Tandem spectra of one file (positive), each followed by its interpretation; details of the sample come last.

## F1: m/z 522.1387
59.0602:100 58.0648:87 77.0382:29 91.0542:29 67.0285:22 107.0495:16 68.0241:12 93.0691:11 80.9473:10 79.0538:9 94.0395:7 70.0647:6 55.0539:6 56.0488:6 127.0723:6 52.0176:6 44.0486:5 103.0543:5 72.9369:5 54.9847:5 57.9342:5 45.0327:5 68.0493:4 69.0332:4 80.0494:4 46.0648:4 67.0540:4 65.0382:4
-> Best formula C20H20FN7O9 as [M+H]+; not identified further. RT = 3.7 min

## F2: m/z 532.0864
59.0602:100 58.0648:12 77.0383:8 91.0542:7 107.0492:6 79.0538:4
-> Precursor ion composition C20H15FN7O10+; no structure assigned. RT = 5.1 min

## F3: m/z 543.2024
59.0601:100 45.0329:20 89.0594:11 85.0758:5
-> Formula C24H28FN8O4P ([M+H]+), rings plus double bonds: 15. No structure assigned. RT = 6.4 min

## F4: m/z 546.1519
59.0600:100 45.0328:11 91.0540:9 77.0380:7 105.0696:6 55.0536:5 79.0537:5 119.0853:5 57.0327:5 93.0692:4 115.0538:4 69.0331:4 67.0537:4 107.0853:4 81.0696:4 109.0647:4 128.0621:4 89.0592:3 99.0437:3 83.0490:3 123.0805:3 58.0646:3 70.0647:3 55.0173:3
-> Level 4: C26H20FN7O6 | [M+H]+. RT = 7.4 min

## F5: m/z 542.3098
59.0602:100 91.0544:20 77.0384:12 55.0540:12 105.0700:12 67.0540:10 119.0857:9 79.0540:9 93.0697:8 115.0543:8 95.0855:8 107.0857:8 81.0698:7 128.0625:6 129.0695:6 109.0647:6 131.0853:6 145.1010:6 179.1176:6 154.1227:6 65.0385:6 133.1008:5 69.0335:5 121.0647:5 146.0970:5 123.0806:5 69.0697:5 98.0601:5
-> Level 4: C30H38F3N5O | [M+H]+. RT = 9.6 min

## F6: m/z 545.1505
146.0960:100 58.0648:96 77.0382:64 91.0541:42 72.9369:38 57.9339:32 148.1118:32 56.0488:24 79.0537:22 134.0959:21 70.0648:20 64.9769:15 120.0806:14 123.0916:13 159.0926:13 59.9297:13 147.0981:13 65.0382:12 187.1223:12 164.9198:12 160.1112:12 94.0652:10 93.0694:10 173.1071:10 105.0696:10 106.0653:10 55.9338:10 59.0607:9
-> Level 4: C23H20F3N8O5+. RT = 22.1 min

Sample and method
Organism listed for the study: Water
Material: drinking water passive sampler extract
Method: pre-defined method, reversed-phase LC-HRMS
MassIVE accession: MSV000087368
